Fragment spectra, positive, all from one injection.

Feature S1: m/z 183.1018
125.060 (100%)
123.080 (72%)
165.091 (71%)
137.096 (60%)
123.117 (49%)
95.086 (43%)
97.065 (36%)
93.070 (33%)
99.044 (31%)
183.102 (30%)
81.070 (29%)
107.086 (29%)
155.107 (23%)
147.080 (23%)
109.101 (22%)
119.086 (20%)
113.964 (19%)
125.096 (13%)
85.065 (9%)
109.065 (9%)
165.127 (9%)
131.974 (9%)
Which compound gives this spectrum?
Ion formula C10H15O3+; adduct and structure open. (p = 0.97). RT 525 s.
Peak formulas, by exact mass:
m/z 183.102 C10H15O3+ precursor
m/z 165.091 C10H13O2+
m/z 155.107 C9H15O2+
m/z 147.080 C10H11O+
m/z 137.096 C9H13O+
m/z 125.096 C8H13O+
m/z 125.060 C7H9O2+
m/z 119.086 C9H11+
m/z 109.101 C8H13+
m/z 109.065 C7H9O+
m/z 107.086 C8H11+
m/z 99.044 C5H7O2+
m/z 97.065 C6H9O+
m/z 95.086 C7H11+
m/z 93.070 C7H9+
m/z 85.065 C5H9O+
m/z 81.070 C6H9+

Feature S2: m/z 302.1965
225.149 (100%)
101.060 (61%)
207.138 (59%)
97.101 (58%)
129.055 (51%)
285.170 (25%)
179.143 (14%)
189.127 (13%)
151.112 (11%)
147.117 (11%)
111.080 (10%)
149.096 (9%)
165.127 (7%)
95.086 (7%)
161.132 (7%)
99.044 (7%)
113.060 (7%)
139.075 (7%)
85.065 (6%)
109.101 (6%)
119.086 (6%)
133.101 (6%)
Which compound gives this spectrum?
C15H28NO5+; most likely C15H24O5 as [M+NH4]+. No structure assigned. (p = 0.99). RT 515 s.
Peak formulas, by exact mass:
m/z 285.170 C15H25O5+
m/z 225.149 C13H21O3+
m/z 207.138 C13H19O2+
m/z 189.127 C13H17O+
m/z 179.143 C12H19O+
m/z 165.127 C11H17O+
m/z 161.132 C12H17+
m/z 151.112 C10H15O+
m/z 147.117 C11H15+
m/z 139.075 C8H11O2+
m/z 129.055 C6H9O3+
m/z 119.086 C9H11+
m/z 113.060 C6H9O2+
m/z 111.080 C7H11O+
m/z 109.101 C8H13+
m/z 101.060 C5H9O2+
m/z 99.044 C5H7O2+
m/z 97.101 C7H13+
m/z 95.086 C7H11+
m/z 85.065 C5H9O+

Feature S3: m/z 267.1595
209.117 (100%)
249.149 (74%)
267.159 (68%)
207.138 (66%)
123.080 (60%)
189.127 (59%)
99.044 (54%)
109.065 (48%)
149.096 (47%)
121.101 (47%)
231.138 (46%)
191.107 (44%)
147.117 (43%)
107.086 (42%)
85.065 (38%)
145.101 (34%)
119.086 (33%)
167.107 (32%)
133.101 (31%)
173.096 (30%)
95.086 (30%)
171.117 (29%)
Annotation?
Ion formula C15H23O4+; adduct and structure open. (p = 1.00). RT 529 s.
Peak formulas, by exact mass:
m/z 267.159 C15H23O4+ precursor
m/z 249.149 C15H21O3+
m/z 231.138 C15H19O2+
m/z 209.117 C12H17O3+
m/z 207.138 C13H19O2+
m/z 191.107 C12H15O2+
m/z 189.127 C13H17O+
m/z 173.096 C12H13O+
m/z 171.117 C13H15+
m/z 167.107 C10H15O2+
m/z 147.117 C11H15+
m/z 145.101 C11H13+
m/z 119.086 C9H11+
m/z 109.065 C7H9O+
m/z 107.086 C8H11+
m/z 99.044 C5H7O2+
m/z 95.086 C7H11+
m/z 85.065 C5H9O+

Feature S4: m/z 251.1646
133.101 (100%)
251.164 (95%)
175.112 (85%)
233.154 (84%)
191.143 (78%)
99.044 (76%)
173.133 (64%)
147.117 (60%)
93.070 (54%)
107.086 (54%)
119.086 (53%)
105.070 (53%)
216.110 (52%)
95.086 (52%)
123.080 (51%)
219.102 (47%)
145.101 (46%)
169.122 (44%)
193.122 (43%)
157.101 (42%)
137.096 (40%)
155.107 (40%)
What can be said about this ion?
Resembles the [M+H-H2O]+ spectrum of 5-hydroxyculmorin (CC1(C)C(O)CCC2(C)C3C(O)CC2(C)C(O)C31, m/z 237.1849); the precursor differs by +O -H2. 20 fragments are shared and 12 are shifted. Ion formula C15H23O3+. The formula is firmer than the structure. RT 523 s.
Peak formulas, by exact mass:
m/z 251.164 C15H23O3+ precursor
m/z 233.154 C15H21O2+
m/z 191.143 C13H19O+
m/z 175.112 C12H15O+
m/z 173.133 C13H17+
m/z 147.117 C11H15+
m/z 145.101 C11H13+
m/z 137.096 C9H13O+
m/z 119.086 C9H11+
m/z 107.086 C8H11+
m/z 105.070 C8H9+
m/z 99.044 C5H7O2+
m/z 95.086 C7H11+
m/z 93.070 C7H9+

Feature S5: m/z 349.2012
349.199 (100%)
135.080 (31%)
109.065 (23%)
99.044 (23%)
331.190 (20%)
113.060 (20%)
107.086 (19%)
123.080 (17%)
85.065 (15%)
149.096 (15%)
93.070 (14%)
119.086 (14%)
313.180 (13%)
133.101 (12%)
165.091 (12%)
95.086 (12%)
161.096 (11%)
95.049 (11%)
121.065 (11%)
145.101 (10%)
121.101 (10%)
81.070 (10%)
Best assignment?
Ion formula C20H29O5+; adduct and structure open. (p = 0.99). RT 520 s.
Peak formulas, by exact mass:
m/z 349.199 C20H29O5+ precursor
m/z 331.190 C20H27O4+
m/z 313.180 C20H25O3+
m/z 165.091 C10H13O2+
m/z 161.096 C11H13O+
m/z 145.101 C11H13+
m/z 121.065 C8H9O+
m/z 119.086 C9H11+
m/z 113.060 C6H9O2+
m/z 109.065 C7H9O+
m/z 107.086 C8H11+
m/z 99.044 C5H7O2+
m/z 95.086 C7H11+
m/z 95.049 C6H7O+
m/z 93.070 C7H9+
m/z 85.065 C5H9O+
m/z 81.070 C6H9+

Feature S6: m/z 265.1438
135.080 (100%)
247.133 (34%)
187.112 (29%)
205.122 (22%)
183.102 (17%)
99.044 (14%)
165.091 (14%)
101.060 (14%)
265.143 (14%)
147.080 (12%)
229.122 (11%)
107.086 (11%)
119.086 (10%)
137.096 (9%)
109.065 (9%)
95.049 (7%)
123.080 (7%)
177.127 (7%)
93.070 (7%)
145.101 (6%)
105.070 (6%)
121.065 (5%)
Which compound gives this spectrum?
Ion formula C15H21O4+; adduct and structure open. (p = 1.00). RT 523 s.
Peak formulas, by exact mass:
m/z 265.143 C15H21O4+ precursor
m/z 247.133 C15H19O3+
m/z 229.122 C15H17O2+
m/z 205.122 C13H17O2+
m/z 187.112 C13H15O+
m/z 183.102 C10H15O3+
m/z 177.127 C12H17O+
m/z 165.091 C10H13O2+
m/z 147.080 C10H11O+
m/z 145.101 C11H13+
m/z 137.096 C9H13O+
m/z 121.065 C8H9O+
m/z 119.086 C9H11+
m/z 109.065 C7H9O+
m/z 107.086 C8H11+
m/z 105.070 C8H9+
m/z 101.060 C5H9O2+
m/z 99.044 C5H7O2+
m/z 95.049 C6H7O+
m/z 93.070 C7H9+

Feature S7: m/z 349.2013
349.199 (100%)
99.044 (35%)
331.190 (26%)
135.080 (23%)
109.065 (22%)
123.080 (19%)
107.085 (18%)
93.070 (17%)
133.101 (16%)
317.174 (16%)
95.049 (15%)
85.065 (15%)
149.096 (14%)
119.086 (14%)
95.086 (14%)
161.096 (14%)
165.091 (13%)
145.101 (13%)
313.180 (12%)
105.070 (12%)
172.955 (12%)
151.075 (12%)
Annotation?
Ion formula C20H29O5+; adduct and structure open. (p = 0.99). RT 527 s.
Peak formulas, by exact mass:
m/z 349.199 C20H29O5+ precursor
m/z 331.190 C20H27O4+
m/z 317.174 C19H25O4+
m/z 313.180 C20H25O3+
m/z 165.091 C10H13O2+
m/z 161.096 C11H13O+
m/z 151.075 C9H11O2+
m/z 145.101 C11H13+
m/z 119.086 C9H11+
m/z 109.065 C7H9O+
m/z 107.085 C8H11+
m/z 105.070 C8H9+
m/z 99.044 C5H7O2+
m/z 95.086 C7H11+
m/z 95.049 C6H7O+
m/z 93.070 C7H9+
m/z 85.065 C5H9O+

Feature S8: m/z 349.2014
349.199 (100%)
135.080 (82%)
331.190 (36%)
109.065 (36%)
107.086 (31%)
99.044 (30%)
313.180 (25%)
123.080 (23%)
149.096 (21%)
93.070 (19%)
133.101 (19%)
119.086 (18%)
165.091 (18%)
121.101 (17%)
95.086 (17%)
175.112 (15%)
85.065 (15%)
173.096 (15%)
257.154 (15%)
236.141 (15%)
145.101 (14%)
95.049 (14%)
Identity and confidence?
Ion formula C20H29O5+; adduct and structure open. (p = 0.99). RT 533 s.
Peak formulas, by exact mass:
m/z 349.199 C20H29O5+ precursor
m/z 331.190 C20H27O4+
m/z 313.180 C20H25O3+
m/z 257.154 C17H21O2+
m/z 236.141 C14H20O3+•
m/z 175.112 C12H15O+
m/z 173.096 C12H13O+
m/z 165.091 C10H13O2+
m/z 145.101 C11H13+
m/z 119.086 C9H11+
m/z 109.065 C7H9O+
m/z 107.086 C8H11+
m/z 99.044 C5H7O2+
m/z 95.086 C7H11+
m/z 95.049 C6H7O+
m/z 93.070 C7H9+
m/z 85.065 C5H9O+

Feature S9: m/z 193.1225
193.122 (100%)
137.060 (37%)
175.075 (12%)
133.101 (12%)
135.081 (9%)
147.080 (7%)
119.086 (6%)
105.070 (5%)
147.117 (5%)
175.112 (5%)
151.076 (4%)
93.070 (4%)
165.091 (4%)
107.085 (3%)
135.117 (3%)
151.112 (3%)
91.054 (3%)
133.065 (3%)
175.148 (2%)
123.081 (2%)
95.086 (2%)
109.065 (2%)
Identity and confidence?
Ion formula C12H17O2+; adduct and structure open. (p = 1.00) Co-elutes with S4, which gives this ion as a fragment: possibly formed in the source. RT 524 s.
Peak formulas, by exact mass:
m/z 193.122 C12H17O2+ precursor
m/z 175.112 C12H15O+
m/z 165.091 C10H13O2+
m/z 151.112 C10H15O+
m/z 151.076 C9H11O2+
m/z 147.117 C11H15+
m/z 147.080 C10H11O+
m/z 137.060 C8H9O2+
m/z 135.117 C10H15+
m/z 133.065 C9H9O+
m/z 119.086 C9H11+
m/z 109.065 C7H9O+
m/z 107.085 C8H11+
m/z 105.070 C8H9+
m/z 95.086 C7H11+
m/z 93.070 C7H9+
m/z 91.054 C7H7+

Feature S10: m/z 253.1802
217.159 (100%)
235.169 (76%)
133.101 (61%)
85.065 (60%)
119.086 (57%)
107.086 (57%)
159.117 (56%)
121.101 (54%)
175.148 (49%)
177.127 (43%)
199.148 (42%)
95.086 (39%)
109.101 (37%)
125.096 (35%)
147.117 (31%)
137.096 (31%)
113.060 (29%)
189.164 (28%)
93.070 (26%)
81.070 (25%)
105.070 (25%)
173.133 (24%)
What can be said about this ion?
Ion formula C15H25O3+; adduct and structure open. (p = 0.99). RT 529 s.
Peak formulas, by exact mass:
m/z 235.169 C15H23O2+
m/z 217.159 C15H21O+
m/z 199.148 C15H19+
m/z 189.164 C14H21+
m/z 177.127 C12H17O+
m/z 175.148 C13H19+
m/z 173.133 C13H17+
m/z 159.117 C12H15+
m/z 147.117 C11H15+
m/z 137.096 C9H13O+
m/z 125.096 C8H13O+
m/z 119.086 C9H11+
m/z 113.060 C6H9O2+
m/z 109.101 C8H13+
m/z 107.086 C8H11+
m/z 105.070 C8H9+
m/z 95.086 C7H11+
m/z 93.070 C7H9+
m/z 85.065 C5H9O+
m/z 81.070 C6H9+

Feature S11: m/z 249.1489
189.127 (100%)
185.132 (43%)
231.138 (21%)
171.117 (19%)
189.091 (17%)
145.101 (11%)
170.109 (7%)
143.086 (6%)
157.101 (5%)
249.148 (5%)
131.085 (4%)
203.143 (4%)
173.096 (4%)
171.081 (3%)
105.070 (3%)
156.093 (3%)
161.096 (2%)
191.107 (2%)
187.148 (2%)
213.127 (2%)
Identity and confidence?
Ion formula C15H21O3+; adduct and structure open. (p = 1.00). RT 525 s.
Peak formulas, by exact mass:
m/z 249.148 C15H21O3+ precursor
m/z 231.138 C15H19O2+
m/z 189.127 C13H17O+
m/z 189.091 C12H13O2+
m/z 185.132 C14H17+
m/z 171.117 C13H15+
m/z 157.101 C12H13+
m/z 145.101 C11H13+
m/z 143.086 C11H11+

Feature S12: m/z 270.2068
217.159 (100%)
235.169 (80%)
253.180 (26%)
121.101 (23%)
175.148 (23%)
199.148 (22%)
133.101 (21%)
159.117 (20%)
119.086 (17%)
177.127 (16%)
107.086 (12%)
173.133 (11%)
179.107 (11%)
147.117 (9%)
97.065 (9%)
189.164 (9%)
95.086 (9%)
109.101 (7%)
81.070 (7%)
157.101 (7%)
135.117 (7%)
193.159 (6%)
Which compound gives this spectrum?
C15H28NO3+; most likely C15H24O3 as [M+NH4]+. No structure assigned. (p = 1.00). RT 530 s.
Peak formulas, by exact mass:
m/z 253.180 C15H25O3+
m/z 235.169 C15H23O2+
m/z 217.159 C15H21O+
m/z 199.148 C15H19+
m/z 193.159 C13H21O+
m/z 189.164 C14H21+
m/z 177.127 C12H17O+
m/z 175.148 C13H19+
m/z 173.133 C13H17+
m/z 159.117 C12H15+
m/z 157.101 C12H13+
m/z 147.117 C11H15+
m/z 135.117 C10H15+
m/z 119.086 C9H11+
m/z 109.101 C8H13+
m/z 107.086 C8H11+
m/z 97.065 C6H9O+
m/z 95.086 C7H11+
m/z 81.070 C6H9+

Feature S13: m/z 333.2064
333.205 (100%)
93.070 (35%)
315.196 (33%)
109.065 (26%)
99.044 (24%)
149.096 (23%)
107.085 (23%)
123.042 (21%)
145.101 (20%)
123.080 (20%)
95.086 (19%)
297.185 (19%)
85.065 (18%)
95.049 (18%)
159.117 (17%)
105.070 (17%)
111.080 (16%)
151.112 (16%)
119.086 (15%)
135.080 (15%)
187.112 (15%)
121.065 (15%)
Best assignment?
Ion formula C20H29O4+; adduct and structure open. (p = 0.99). RT 529 s.
Peak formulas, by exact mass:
m/z 333.205 C20H29O4+ precursor
m/z 315.196 C20H27O3+
m/z 297.185 C20H25O2+
m/z 187.112 C13H15O+
m/z 159.117 C12H15+
m/z 151.112 C10H15O+
m/z 145.101 C11H13+
m/z 121.065 C8H9O+
m/z 119.086 C9H11+
m/z 111.080 C7H11O+
m/z 109.065 C7H9O+
m/z 107.085 C8H11+
m/z 105.070 C8H9+
m/z 99.044 C5H7O2+
m/z 95.086 C7H11+
m/z 95.049 C6H7O+
m/z 93.070 C7H9+
m/z 85.065 C5H9O+

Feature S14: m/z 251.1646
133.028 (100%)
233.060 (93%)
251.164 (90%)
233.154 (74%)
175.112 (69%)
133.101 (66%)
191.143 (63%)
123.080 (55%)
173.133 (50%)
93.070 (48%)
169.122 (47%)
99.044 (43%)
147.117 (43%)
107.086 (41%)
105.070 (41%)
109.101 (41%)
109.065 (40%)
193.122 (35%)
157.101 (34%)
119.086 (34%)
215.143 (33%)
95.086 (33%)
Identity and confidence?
Ion formula C15H23O3+; adduct and structure open. (p = 1.00). RT 517 s.
Peak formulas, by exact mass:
m/z 251.164 C15H23O3+ precursor
m/z 233.154 C15H21O2+
m/z 215.143 C15H19O+
m/z 193.122 C12H17O2+
m/z 191.143 C13H19O+
m/z 175.112 C12H15O+
m/z 173.133 C13H17+
m/z 169.122 C10H17O2+
m/z 157.101 C12H13+
m/z 147.117 C11H15+
m/z 133.028 C8H5O2+
m/z 119.086 C9H11+
m/z 109.101 C8H13+
m/z 109.065 C7H9O+
m/z 107.086 C8H11+
m/z 105.070 C8H9+
m/z 99.044 C5H7O2+
m/z 95.086 C7H11+
m/z 93.070 C7H9+

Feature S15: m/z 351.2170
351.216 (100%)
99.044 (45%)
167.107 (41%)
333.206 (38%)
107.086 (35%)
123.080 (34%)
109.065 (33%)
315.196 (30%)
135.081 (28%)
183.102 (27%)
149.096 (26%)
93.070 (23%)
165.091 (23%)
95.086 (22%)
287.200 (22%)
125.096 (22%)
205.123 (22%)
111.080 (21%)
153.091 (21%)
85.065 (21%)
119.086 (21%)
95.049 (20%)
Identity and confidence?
Ion formula C20H31O5+; adduct and structure open. (p = 1.00). RT 526 s.
Peak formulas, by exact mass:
m/z 351.216 C20H31O5+ precursor
m/z 333.206 C20H29O4+
m/z 315.196 C20H27O3+
m/z 287.200 C19H27O2+
m/z 205.123 C13H17O2+
m/z 183.102 C10H15O3+
m/z 167.107 C10H15O2+
m/z 165.091 C10H13O2+
m/z 153.091 C9H13O2+
m/z 125.096 C8H13O+
m/z 119.086 C9H11+
m/z 111.080 C7H11O+
m/z 109.065 C7H9O+
m/z 107.086 C8H11+
m/z 99.044 C5H7O2+
m/z 95.086 C7H11+
m/z 95.049 C6H7O+
m/z 93.070 C7H9+
m/z 85.065 C5H9O+

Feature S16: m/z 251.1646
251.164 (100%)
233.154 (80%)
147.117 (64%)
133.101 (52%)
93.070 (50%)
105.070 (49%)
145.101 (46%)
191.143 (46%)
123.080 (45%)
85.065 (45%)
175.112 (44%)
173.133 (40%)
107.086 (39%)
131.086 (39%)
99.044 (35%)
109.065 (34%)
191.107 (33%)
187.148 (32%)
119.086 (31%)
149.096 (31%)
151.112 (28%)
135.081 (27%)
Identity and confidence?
Ion formula C15H23O3+; adduct and structure open. (p = 1.00). RT 532 s.
Peak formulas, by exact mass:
m/z 251.164 C15H23O3+ precursor
m/z 233.154 C15H21O2+
m/z 191.143 C13H19O+
m/z 191.107 C12H15O2+
m/z 187.148 C14H19+
m/z 175.112 C12H15O+
m/z 173.133 C13H17+
m/z 151.112 C10H15O+
m/z 147.117 C11H15+
m/z 145.101 C11H13+
m/z 131.086 C10H11+
m/z 119.086 C9H11+
m/z 109.065 C7H9O+
m/z 107.086 C8H11+
m/z 105.070 C8H9+
m/z 99.044 C5H7O2+
m/z 93.070 C7H9+
m/z 85.065 C5H9O+

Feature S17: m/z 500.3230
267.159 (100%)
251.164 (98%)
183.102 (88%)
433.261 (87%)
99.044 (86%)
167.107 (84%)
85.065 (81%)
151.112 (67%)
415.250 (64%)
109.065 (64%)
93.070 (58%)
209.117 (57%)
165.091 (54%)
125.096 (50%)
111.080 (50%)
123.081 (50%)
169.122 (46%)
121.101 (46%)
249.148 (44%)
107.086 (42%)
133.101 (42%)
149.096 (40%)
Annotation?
C26H46NO8+; most likely C26H42O8 as [M+NH4]+. No structure assigned. (p = 0.91). RT 534 s.
Peak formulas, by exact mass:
m/z 267.159 C15H23O4+
m/z 251.164 C15H23O3+
m/z 249.148 C15H21O3+
m/z 209.117 C12H17O3+
m/z 183.102 C10H15O3+
m/z 169.122 C10H17O2+
m/z 167.107 C10H15O2+
m/z 165.091 C10H13O2+
m/z 151.112 C10H15O+
m/z 125.096 C8H13O+
m/z 111.080 C7H11O+
m/z 109.065 C7H9O+
m/z 107.086 C8H11+
m/z 99.044 C5H7O2+
m/z 93.070 C7H9+
m/z 85.065 C5H9O+

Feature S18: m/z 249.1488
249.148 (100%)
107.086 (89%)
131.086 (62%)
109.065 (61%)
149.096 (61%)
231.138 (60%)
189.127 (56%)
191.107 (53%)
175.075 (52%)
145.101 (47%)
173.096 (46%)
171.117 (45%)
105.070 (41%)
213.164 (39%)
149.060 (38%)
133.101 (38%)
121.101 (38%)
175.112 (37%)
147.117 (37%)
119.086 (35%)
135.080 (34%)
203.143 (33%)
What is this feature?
Ion formula C15H21O3+; adduct and structure open. (p = 1.00). RT 514 s.
Peak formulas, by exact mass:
m/z 249.148 C15H21O3+ precursor
m/z 231.138 C15H19O2+
m/z 203.143 C14H19O+
m/z 191.107 C12H15O2+
m/z 189.127 C13H17O+
m/z 175.112 C12H15O+
m/z 175.075 C11H11O2+
m/z 173.096 C12H13O+
m/z 171.117 C13H15+
m/z 149.060 C9H9O2+
m/z 147.117 C11H15+
m/z 145.101 C11H13+
m/z 131.086 C10H11+
m/z 119.086 C9H11+
m/z 109.065 C7H9O+
m/z 107.086 C8H11+
m/z 105.070 C8H9+

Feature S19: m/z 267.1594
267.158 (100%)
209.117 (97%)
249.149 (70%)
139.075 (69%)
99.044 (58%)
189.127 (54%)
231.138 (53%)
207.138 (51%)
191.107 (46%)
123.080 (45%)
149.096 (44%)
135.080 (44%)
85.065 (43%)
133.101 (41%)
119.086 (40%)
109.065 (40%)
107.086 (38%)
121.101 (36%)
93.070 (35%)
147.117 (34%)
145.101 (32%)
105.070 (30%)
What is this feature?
Ion formula C15H23O4+; adduct and structure open. (p = 1.00). RT 518 s.
Peak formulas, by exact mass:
m/z 267.158 C15H23O4+ precursor
m/z 249.149 C15H21O3+
m/z 231.138 C15H19O2+
m/z 209.117 C12H17O3+
m/z 207.138 C13H19O2+
m/z 191.107 C12H15O2+
m/z 189.127 C13H17O+
m/z 147.117 C11H15+
m/z 145.101 C11H13+
m/z 139.075 C8H11O2+
m/z 119.086 C9H11+
m/z 109.065 C7H9O+
m/z 107.086 C8H11+
m/z 105.070 C8H9+
m/z 99.044 C5H7O2+
m/z 93.070 C7H9+
m/z 85.065 C5H9O+

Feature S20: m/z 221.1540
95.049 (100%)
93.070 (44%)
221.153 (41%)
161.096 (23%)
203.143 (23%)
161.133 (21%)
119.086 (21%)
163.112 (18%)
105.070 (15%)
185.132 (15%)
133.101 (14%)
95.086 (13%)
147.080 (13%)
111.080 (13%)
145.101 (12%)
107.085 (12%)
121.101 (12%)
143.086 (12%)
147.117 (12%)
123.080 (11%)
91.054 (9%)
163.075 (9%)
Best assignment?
Ion formula C14H21O2+; adduct and structure open. (p = 1.00). RT 532 s.
Peak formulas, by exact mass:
m/z 221.153 C14H21O2+ precursor
m/z 203.143 C14H19O+
m/z 185.132 C14H17+
m/z 163.112 C11H15O+
m/z 163.075 C10H11O2+
m/z 161.133 C12H17+
m/z 161.096 C11H13O+
m/z 147.117 C11H15+
m/z 147.080 C10H11O+
m/z 145.101 C11H13+
m/z 143.086 C11H11+
m/z 119.086 C9H11+
m/z 111.080 C7H11O+
m/z 107.085 C8H11+
m/z 105.070 C8H9+
m/z 95.086 C7H11+
m/z 95.049 C6H7O+
m/z 93.070 C7H9+
m/z 91.054 C7H7+

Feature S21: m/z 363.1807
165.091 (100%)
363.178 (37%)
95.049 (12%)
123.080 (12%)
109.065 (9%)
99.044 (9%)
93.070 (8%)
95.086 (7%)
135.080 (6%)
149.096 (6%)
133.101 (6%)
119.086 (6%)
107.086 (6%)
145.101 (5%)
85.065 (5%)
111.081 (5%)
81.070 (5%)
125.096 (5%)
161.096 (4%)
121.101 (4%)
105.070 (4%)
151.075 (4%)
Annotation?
Ion formula C20H27O6+; adduct and structure open. (p = 0.98). RT 523 s.
Peak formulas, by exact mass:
m/z 363.178 C20H27O6+ precursor
m/z 165.091 C10H13O2+
m/z 161.096 C11H13O+
m/z 151.075 C9H11O2+
m/z 145.101 C11H13+
m/z 125.096 C8H13O+
m/z 119.086 C9H11+
m/z 111.081 C7H11O+
m/z 109.065 C7H9O+
m/z 107.086 C8H11+
m/z 105.070 C8H9+
m/z 99.044 C5H7O2+
m/z 95.086 C7H11+
m/z 95.049 C6H7O+
m/z 93.070 C7H9+
m/z 85.065 C5H9O+
m/z 81.070 C6H9+

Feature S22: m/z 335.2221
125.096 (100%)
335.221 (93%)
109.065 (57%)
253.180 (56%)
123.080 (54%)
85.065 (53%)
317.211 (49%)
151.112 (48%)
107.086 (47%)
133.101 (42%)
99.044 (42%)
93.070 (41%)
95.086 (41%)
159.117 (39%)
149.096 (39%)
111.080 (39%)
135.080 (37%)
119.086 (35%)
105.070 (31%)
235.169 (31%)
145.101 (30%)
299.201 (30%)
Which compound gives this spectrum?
Ion formula C20H31O4+; adduct and structure open. (p = 1.00). RT 516 s.
Peak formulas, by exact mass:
m/z 335.221 C20H31O4+ precursor
m/z 317.211 C20H29O3+
m/z 299.201 C20H27O2+
m/z 253.180 C15H25O3+
m/z 235.169 C15H23O2+
m/z 159.117 C12H15+
m/z 151.112 C10H15O+
m/z 145.101 C11H13+
m/z 125.096 C8H13O+
m/z 119.086 C9H11+
m/z 111.080 C7H11O+
m/z 109.065 C7H9O+
m/z 107.086 C8H11+
m/z 105.070 C8H9+
m/z 99.044 C5H7O2+
m/z 95.086 C7H11+
m/z 93.070 C7H9+
m/z 85.065 C5H9O+

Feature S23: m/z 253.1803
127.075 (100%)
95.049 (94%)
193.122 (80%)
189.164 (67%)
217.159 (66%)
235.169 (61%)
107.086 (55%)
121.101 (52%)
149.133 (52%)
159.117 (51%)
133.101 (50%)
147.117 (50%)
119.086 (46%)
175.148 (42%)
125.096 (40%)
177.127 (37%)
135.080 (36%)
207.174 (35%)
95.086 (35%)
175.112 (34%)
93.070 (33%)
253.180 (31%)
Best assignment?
Ion formula C15H25O3+; adduct and structure open. (p = 1.00). RT 535 s.
Peak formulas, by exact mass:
m/z 253.180 C15H25O3+ precursor
m/z 235.169 C15H23O2+
m/z 217.159 C15H21O+
m/z 207.174 C14H23O+
m/z 193.122 C12H17O2+
m/z 189.164 C14H21+
m/z 177.127 C12H17O+
m/z 175.148 C13H19+
m/z 175.112 C12H15O+
m/z 159.117 C12H15+
m/z 149.133 C11H17+
m/z 147.117 C11H15+
m/z 127.075 C7H11O2+
m/z 125.096 C8H13O+
m/z 119.086 C9H11+
m/z 107.086 C8H11+
m/z 95.086 C7H11+
m/z 95.049 C6H7O+
m/z 93.070 C7H9+

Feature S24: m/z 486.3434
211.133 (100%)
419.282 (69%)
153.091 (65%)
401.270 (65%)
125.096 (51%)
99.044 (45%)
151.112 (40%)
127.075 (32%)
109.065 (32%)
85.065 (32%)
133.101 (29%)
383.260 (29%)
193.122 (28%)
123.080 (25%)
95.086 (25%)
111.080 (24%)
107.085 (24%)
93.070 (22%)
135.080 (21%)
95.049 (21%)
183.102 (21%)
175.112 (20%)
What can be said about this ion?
C26H48NO7+; most likely C26H44O7 as [M+NH4]+. No structure assigned. (p = 0.93). RT 534 s.
Peak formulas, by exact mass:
m/z 211.133 C12H19O3+
m/z 193.122 C12H17O2+
m/z 183.102 C10H15O3+
m/z 175.112 C12H15O+
m/z 153.091 C9H13O2+
m/z 151.112 C10H15O+
m/z 127.075 C7H11O2+
m/z 125.096 C8H13O+
m/z 111.080 C7H11O+
m/z 109.065 C7H9O+
m/z 107.085 C8H11+
m/z 99.044 C5H7O2+
m/z 95.086 C7H11+
m/z 95.049 C6H7O+
m/z 93.070 C7H9+
m/z 85.065 C5H9O+

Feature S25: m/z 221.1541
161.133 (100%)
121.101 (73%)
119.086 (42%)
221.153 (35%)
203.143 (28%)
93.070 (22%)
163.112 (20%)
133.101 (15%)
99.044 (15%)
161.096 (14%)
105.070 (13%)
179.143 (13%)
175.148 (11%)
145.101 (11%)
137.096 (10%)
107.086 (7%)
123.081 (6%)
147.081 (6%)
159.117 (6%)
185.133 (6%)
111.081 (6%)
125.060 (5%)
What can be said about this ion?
Ion formula C14H21O2+; adduct and structure open. (p = 1.00). RT 521 s.
Peak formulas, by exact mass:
m/z 221.153 C14H21O2+ precursor
m/z 203.143 C14H19O+
m/z 185.133 C14H17+
m/z 179.143 C12H19O+
m/z 175.148 C13H19+
m/z 163.112 C11H15O+
m/z 161.133 C12H17+
m/z 161.096 C11H13O+
m/z 159.117 C12H15+
m/z 147.081 C10H11O+
m/z 145.101 C11H13+
m/z 137.096 C9H13O+
m/z 125.060 C7H9O2+
m/z 119.086 C9H11+
m/z 111.081 C7H11O+
m/z 107.086 C8H11+
m/z 105.070 C8H9+
m/z 99.044 C5H7O2+
m/z 93.070 C7H9+

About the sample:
Source given for the study: environmental samples
Mass spectrometer: Q Exactive
Preparation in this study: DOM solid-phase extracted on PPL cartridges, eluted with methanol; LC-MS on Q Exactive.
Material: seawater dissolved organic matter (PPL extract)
Extract: PPL solid-phase extraction, methanol
Setting: water depth 25 m
Project: DOM - Patagonia Fjord
